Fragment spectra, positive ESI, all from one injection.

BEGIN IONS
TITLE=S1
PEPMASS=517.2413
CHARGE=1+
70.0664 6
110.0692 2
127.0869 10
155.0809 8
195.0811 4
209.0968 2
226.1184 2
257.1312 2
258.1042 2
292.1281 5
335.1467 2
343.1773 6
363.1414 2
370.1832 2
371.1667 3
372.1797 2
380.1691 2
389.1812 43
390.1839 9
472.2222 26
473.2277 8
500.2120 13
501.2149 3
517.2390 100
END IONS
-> Likely formula C22H34N6O7 ([M+Na]+, ion C22H34N6NaO7+). Another ion of the same compound would help confirm this. (p = 0.92). Retention 0.6 min.
Peak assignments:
m/z 70.0664 C4H8N+
m/z 110.0692 C3H9N3Na+
m/z 127.0869 C6H11N2O+
m/z 472.2222 C21H31N5NaO6+ (loss of CH3NO)
m/z 500.2120 C22H31N5NaO7+ (loss of NH3)
m/z 517.2390 C22H34N6NaO7+ (precursor)

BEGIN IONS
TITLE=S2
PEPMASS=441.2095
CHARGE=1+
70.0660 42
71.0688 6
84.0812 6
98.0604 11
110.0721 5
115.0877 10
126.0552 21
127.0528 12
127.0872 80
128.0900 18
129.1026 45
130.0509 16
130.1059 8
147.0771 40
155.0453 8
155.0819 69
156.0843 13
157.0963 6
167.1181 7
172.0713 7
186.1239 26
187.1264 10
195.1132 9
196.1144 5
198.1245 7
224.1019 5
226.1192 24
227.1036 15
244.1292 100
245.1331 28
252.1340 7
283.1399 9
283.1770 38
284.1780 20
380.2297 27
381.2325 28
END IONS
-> Likely formula C18H28N6O7 ([M+H]+, ion C18H29N6O7+). (p = 0.93). Retention 2.3 min.
Peak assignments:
m/z 70.0660 C4H8N+
m/z 84.0812 C5H10N+
m/z 98.0604 C5H8NO+
m/z 110.0721 C5H8N3+
m/z 115.0877 C5H11N2O+
m/z 126.0552 C6H8NO2+
m/z 127.0872 C6H11N2O+
m/z 130.0509 C5H8NO3+
m/z 147.0771 C5H11N2O3+
m/z 155.0453 C6H7N2O3+
m/z 155.0819 C7H11N2O2+
m/z 167.1181 C9H15N2O+
m/z 186.1239 C8H16N3O2+
m/z 195.1132 C10H15N2O2+
m/z 196.1144 C14H14N+
m/z 198.1245 C9H16N3O2+
m/z 226.1192 C10H16N3O3+
m/z 284.1780 C17H22N3O+
Structure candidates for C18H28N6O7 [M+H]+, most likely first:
17% NC(=O)CCC(NC(=O)C1CCCN1C(=O)C1CCCN1C(=O)CNC(N)=O)C(=O)O (in silico)
83% none of these

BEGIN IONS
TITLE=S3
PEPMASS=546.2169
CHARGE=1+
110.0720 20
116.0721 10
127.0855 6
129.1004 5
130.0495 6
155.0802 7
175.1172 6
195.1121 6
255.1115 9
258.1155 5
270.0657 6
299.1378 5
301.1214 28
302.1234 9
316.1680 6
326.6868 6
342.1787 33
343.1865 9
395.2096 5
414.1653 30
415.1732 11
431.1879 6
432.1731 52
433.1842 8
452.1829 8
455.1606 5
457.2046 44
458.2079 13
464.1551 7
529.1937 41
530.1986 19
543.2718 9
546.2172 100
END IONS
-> Ion formula C23H33N5NaO9+; adduct and structure open. Class: Polypeptides. (p = 0.99). Retention 1.8 min.
Peak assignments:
m/z 110.0720 C5H8N3+
m/z 116.0721 C5H10NO2+
m/z 127.0855 C4H12N2NaO+
m/z 155.0802 C5H12N2NaO2+
m/z 258.1155 C15H16NO3+
m/z 529.1937 C23H30N4NaO9+ (loss of NH3)
m/z 546.2172 C23H33N5NaO9+ (precursor)

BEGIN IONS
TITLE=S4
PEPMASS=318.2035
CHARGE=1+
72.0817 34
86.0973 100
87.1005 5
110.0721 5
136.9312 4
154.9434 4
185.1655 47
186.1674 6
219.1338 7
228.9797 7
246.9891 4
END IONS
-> Likely formula C14H27N3O5 ([M+H]+, ion C14H28N3O5+). Class: Polypeptides. (p = 0.96). Retention 0.9 min.
Peak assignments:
m/z 72.0817 C4H10N+
m/z 86.0973 C5H12N+
m/z 110.0721 C5H8N3+
m/z 185.1655 C10H21N2O+
m/z 219.1338 C9H19N2O4+ (loss of C5H9NO)
Structure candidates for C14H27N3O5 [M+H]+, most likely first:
13% Val-Ile-Ser, CCC(C)C(NC(=O)C(N)C(C)C)C(=O)NC(CO)C(=O)O
6% Val-Leu-Ser, CC(C)CC(NC(=O)C(N)C(C)C)C(=O)NC(CO)C(=O)O
6% Ile-Val-Ser, CCC(C)C(N)C(=O)NC(C(=O)NC(CO)C(=O)O)C(C)C
3% Leu-Val-Ser, CC(C)CC(N)C(=O)NC(C(=O)NC(CO)C(=O)O)C(C)C
72% none of these

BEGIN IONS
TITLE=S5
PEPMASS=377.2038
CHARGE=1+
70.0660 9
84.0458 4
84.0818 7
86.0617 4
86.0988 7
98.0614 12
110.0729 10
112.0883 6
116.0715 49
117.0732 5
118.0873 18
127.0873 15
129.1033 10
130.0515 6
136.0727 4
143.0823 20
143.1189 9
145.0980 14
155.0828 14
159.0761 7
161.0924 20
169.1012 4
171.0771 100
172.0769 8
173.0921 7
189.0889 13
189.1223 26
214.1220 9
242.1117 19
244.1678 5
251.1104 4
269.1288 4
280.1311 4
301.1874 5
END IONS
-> Likely formula C15H28N4O7 ([M+H]+, ion C15H29N4O7+). (p = 0.94). Retention 0.8 min.
Peak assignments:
m/z 70.0660 C4H8N+
m/z 84.0458 C4H6NO+
m/z 84.0818 C5H10N+
m/z 86.0617 C4H8NO+
m/z 98.0614 C5H8NO+
m/z 110.0729 C5H8N3+
m/z 112.0883 C5H10N3+
m/z 116.0715 C5H10NO2+
m/z 118.0873 C5H12NO2+
m/z 127.0873 C6H11N2O+
m/z 130.0515 C5H8NO3+
m/z 136.0727 C3H10N3O3+
m/z 143.0823 C6H11N2O2+
m/z 143.1189 C7H15N2O+
m/z 145.0980 C6H13N2O2+
m/z 155.0828 C7H11N2O2+
m/z 159.0761 C6H11N2O3+
m/z 161.0924 C6H13N2O3+
m/z 169.1012 C13H13+
m/z 171.0771 C7H11N2O3+
m/z 172.0769 C11H10NO+
m/z 173.0921 C7H13N2O3+
m/z 189.0889 C7H13N2O4+
m/z 244.1678 C11H22N3O3+
m/z 280.1311 C13H18N3O4+ (loss of C2H11NO3)
m/z 301.1874 C13H25N4O4+ (loss of C2H4O3)
Structure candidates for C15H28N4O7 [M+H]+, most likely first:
20% CC(NC(=O)C(NC(=O)C(N)CO)C(C)O)C(=O)NC(C(=O)O)C(C)C (in silico)
80% none of these

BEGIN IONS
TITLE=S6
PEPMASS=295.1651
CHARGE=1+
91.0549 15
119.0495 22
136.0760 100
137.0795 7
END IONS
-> H-Tyr-Leu-OH, CC(C)CC(NC(=O)C(N)Cc1ccc(O)cc1)C(=O)O or a close isomer (C15H22N2O4, [M+H]+). (p = 0.95). Retention 2.7 min.
Peak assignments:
m/z 91.0549 C7H7+
m/z 119.0495 C8H7O+
m/z 136.0760 C8H10NO+
Structure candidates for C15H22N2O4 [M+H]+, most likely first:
41% H-Tyr-Leu-OH, CC(C)CC(NC(=O)C(N)Cc1ccc(O)cc1)C(=O)O
9% H-Tyr-Ile-OH, CCC(C)C(NC(=O)C(N)Cc1ccc(O)cc1)C(=O)O
50% none of these

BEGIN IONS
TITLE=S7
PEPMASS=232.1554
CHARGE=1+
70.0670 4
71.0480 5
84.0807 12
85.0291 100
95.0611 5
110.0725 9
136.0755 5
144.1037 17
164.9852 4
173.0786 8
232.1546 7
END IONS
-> Ion formula C11H22NO4+; adduct and structure open. (p = 1.00). Retention 1.2 min.
Peak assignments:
m/z 70.0670 C4H8N+
m/z 71.0480 C4H7O+
m/z 84.0807 C5H10N+
m/z 85.0291 C4H5O2+
m/z 136.0755 C8H10NO+ (loss of C3H12O3)
m/z 144.1037 C7H14NO2+ (loss of C4H8O2)
m/z 232.1546 C11H22NO4+ (precursor)

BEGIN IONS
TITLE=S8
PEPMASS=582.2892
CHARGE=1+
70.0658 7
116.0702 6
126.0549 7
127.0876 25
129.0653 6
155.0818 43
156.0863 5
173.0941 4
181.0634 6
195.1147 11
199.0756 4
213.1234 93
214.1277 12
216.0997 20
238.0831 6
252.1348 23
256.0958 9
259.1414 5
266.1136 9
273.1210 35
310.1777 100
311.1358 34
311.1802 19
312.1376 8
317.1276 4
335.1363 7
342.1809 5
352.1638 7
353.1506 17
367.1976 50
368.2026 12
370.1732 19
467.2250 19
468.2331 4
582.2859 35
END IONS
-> Likely formula C25H39N7O9 ([M+H]+, ion C25H40N7O9+). (p = 0.94). Retention 1.2 min.
Peak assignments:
m/z 70.0658 C4H8N+
m/z 126.0549 C6H8NO2+
m/z 127.0876 C6H11N2O+
m/z 155.0818 C7H11N2O2+
m/z 173.0941 C7H13N2O3+
m/z 181.0634 C8H9N2O3+
m/z 195.1147 C10H15N2O2+
m/z 213.1234 C10H17N2O3+
m/z 252.1348 C12H18N3O3+
m/z 259.1414 C10H19N4O4+
m/z 353.1506 C15H21N4O6+
m/z 467.2250 C20H31N6O7+
m/z 582.2859 C25H40N7O9+ (precursor)
Structure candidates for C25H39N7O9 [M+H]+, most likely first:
22% NC(=O)CCC(NC(=O)C(N)CO)C(=O)NCC(=O)N1CCCC1C(=O)N1CCCC1C(=O)N1CCCC1C(=O)O (in silico)
78% none of these

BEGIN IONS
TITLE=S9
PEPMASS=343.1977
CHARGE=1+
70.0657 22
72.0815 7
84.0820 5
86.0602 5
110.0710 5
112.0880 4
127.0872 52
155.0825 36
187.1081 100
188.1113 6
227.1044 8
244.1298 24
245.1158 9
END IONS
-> Likely formula C15H26N4O5 ([M+H]+, ion C15H27N4O5+). Class: Polypeptides. (p = 0.96). Retention 1.2 min.
Peak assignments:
m/z 70.0657 C4H8N+
m/z 72.0815 C4H10N+
m/z 84.0820 C5H10N+
m/z 86.0602 C4H8NO+
m/z 110.0710 C5H8N3+
m/z 112.0880 C5H10N3+
m/z 127.0872 C6H11N2O+
m/z 155.0825 C7H11N2O2+
m/z 187.1081 C8H15N2O3+
m/z 227.1044 C10H15N2O4+
m/z 244.1298 C10H18N3O4+ (loss of C5H9NO)
m/z 245.1158 C10H17N2O5+ (loss of C5H10N2)
Structure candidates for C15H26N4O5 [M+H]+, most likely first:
22% CC(NC(=O)C1CCCN1C(=O)CNC(=O)C(N)C(C)C)C(=O)O (in silico)
78% none of these

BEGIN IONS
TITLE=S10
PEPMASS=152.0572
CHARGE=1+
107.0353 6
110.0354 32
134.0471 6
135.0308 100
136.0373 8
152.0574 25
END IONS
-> [M+H]+ of guanine (C5H5N5O); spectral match. [nH]1c(N)nc(=O)c2[nH]cnc12 Could also be Isoguanine (Nc1nc(=O)[nH]c2nc[nH]c12). Retention 0.5 min.
Peak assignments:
m/z 110.0354 C4H4N3O+ (loss of CH2N2)
m/z 134.0471 C5H4N5+ (loss of H2O)
m/z 135.0308 C5H3N4O+ (loss of NH3)
m/z 152.0574 C5H6N5O+ (precursor)

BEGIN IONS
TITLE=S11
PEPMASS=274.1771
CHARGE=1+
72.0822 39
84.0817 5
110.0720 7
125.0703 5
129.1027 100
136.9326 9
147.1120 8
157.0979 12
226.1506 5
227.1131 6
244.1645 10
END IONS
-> Likely formula C12H23N3O4 ([M+H]+, ion C12H24N3O4+). (p = 0.95). Retention 1.5 min.
Peak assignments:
m/z 72.0822 C4H10N+
m/z 84.0817 C5H10N+
m/z 110.0720 C5H8N3+
m/z 125.0703 C6H9N2O+
m/z 147.1120 C6H15N2O2+
m/z 157.0979 C7H13N2O2+
m/z 244.1645 C11H22N3O3+ (loss of CH2O)
Structure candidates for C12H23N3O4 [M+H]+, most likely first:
45% Gly-Val-Val, CC(C)C(NC(=O)C(NC(=O)CN)C(C)C)C(=O)O
5% Val-Gly-Val, CC(C)C(N)C(=O)NCC(=O)NC(C(=O)O)C(C)C
50% none of these

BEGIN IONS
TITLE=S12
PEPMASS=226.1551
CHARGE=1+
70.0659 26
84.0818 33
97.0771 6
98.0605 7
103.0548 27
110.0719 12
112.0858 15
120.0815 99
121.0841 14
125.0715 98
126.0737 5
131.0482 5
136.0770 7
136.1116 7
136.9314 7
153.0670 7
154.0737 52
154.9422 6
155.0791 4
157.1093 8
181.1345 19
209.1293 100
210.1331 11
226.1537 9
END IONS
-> Ion C11H20N3O2+; neutral C11H19N3O2, RDBE 4; structure open. Retention 0.5 min.
Peak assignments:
m/z 70.0659 C4H8N+
m/z 84.0818 C5H10N+
m/z 97.0771 C5H9N2+
m/z 98.0605 C5H8NO+
m/z 103.0548 C8H7+
m/z 110.0719 C5H8N3+
m/z 120.0815 C8H10N+
m/z 125.0715 C6H9N2O+
m/z 136.0770 C8H10NO+ (loss of C3H10N2O)
m/z 136.1116 C9H14N+ (loss of C2H6N2O2)
m/z 153.0670 C7H9N2O2+ (loss of C4H11N)
m/z 181.1345 C10H17N2O+ (loss of CH3NO)
m/z 209.1293 C11H17N2O2+ (loss of NH3)
m/z 226.1537 C11H20N3O2+ (precursor)

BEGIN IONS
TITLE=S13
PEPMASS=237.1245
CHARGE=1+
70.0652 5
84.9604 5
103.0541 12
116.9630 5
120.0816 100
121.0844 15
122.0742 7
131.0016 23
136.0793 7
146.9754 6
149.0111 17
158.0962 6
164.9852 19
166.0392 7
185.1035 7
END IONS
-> Likely formula C12H16N2O3 ([M+H]+, ion C12H17N2O3+). (p = 0.90). Retention 1.1 min.
Peak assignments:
m/z 70.0652 C4H8N+
m/z 103.0541 C8H7+
m/z 120.0816 C8H10N+
m/z 158.0962 C11H12N+ (loss of CH5NO3)

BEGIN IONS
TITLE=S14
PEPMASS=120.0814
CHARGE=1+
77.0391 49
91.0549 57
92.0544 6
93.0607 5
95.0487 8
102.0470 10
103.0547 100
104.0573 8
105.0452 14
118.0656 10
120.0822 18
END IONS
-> Ion formula C8H10N+; adduct and structure open. (p = 1.00). Retention 0.7 min.
Peak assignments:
m/z 77.0391 C6H5+ (loss of C2H5N)
m/z 91.0549 C7H7+ (loss of CH3N)
m/z 103.0547 C8H7+ (loss of NH3)
m/z 120.0822 C8H10N+ (precursor)

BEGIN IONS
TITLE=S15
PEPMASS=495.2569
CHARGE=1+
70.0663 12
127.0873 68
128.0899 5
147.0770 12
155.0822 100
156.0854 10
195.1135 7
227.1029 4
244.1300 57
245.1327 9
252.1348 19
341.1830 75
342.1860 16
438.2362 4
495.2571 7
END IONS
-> Likely formula C22H34N6O7 ([M+H]+, ion C22H35N6O7+). (p = 1.00). Retention 0.6 min.
Peak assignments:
m/z 70.0663 C4H8N+
m/z 127.0873 C6H11N2O+
m/z 147.0770 C5H11N2O3+
m/z 155.0822 C7H11N2O2+
m/z 195.1135 C10H15N2O2+
m/z 244.1300 C10H18N3O4+
m/z 252.1348 C12H18N3O3+
m/z 438.2362 C20H32N5O6+ (loss of C2H3NO)
m/z 495.2571 C22H35N6O7+ (precursor)
Structure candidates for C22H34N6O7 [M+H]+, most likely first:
23% NCC(=O)N1CCCC1C(=O)N1CCCC1C(=O)N1CCCC1C(=O)NC(CCC(N)=O)C(=O)O (in silico)
77% none of these

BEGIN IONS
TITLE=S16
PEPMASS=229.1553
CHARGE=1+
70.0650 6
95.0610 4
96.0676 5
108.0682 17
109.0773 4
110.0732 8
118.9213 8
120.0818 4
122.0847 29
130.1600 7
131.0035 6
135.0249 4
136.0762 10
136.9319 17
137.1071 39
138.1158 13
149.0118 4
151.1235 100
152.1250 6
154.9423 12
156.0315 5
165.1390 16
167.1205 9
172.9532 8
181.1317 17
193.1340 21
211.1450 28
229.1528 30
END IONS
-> Likely formula C11H20N2O3 ([M+H]+, ion C11H21N2O3+). (p = 0.94). Retention 0.7 min.
Peak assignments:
m/z 70.0650 C4H8N+
m/z 95.0610 C5H7N2+
m/z 109.0773 C6H9N2+
m/z 120.0818 C8H10N+
m/z 130.1600 C8H20N+ (loss of C3HNO3)
m/z 136.0762 C8H10NO+ (loss of C3H11NO2)
m/z 137.1071 C8H13N2+ (loss of C3H8O3)
m/z 151.1235 C9H15N2+ (loss of C2H6O3)
m/z 165.1390 C10H17N2+ (loss of CH2O2 + H2O)
m/z 167.1205 C9H15N2O+ (loss of C2H6O2)
m/z 193.1340 C11H17N2O+ (loss of 2 H2O)
m/z 211.1450 C11H19N2O2+ (loss of H2O)

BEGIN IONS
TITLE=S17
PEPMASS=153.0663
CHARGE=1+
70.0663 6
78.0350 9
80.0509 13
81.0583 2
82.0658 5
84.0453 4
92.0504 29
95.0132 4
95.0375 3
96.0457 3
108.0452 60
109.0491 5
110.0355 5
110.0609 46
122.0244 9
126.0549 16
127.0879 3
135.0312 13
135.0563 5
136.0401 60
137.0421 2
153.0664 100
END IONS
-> Tentative: N1-Methyl-2-pyridone-5-carboxamide (C7H8N2O2, [M+H]+), Cn1cc(C(=N)O)ccc1=O, or a close isomer. Retention 0.5 min.
Peak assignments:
m/z 78.0350 C5H4N+ (loss of C2H5NO2)
m/z 80.0509 C5H6N+ (loss of C2H3NO2)
m/z 82.0658 C5H8N+ (loss of C2HNO2)
m/z 84.0453 C4H6NO+ (loss of C3H3NO)
m/z 92.0504 C6H6N+ (loss of CH3NO2)
m/z 108.0452 C6H6NO+ (loss of CH3NO)
m/z 110.0609 C6H8NO+ (loss of HNCO)
m/z 122.0244 C6H4NO2+ (loss of CH5N)
m/z 135.0563 C7H7N2O+ (loss of H2O)
m/z 136.0401 C7H6NO2+ (loss of NH3)
m/z 153.0664 C7H9N2O2+ (precursor)

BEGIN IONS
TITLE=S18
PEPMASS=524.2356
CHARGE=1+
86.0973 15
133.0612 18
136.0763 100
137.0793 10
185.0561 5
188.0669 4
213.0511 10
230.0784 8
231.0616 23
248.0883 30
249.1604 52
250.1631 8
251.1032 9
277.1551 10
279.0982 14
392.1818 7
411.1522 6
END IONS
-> Likely formula C23H33N5O9 ([M+H]+, ion C23H34N5O9+). (p = 1.00). Retention 1.7 min.
Peak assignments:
m/z 86.0973 C5H12N+
m/z 133.0612 C4H9N2O3+
m/z 136.0763 C8H10NO+
m/z 185.0561 C7H9N2O4+
m/z 188.0669 C6H10N3O4+
m/z 213.0511 C8H9N2O5+
m/z 230.0784 C8H12N3O5+
m/z 231.0616 C8H11N2O6+
m/z 248.0883 C8H14N3O6+
m/z 249.1604 C14H21N2O2+
m/z 251.1032 C12H15N2O4+
m/z 277.1551 C15H21N2O3+
m/z 279.0982 C13H15N2O5+
m/z 411.1522 C17H23N4O8+

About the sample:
Organism or sample type: Homo sapiens
MS platform: maXis
Sample metadata: extract: methanol; time: time point 4; material: saliva
Study: SEED - Saliva Metabolomics
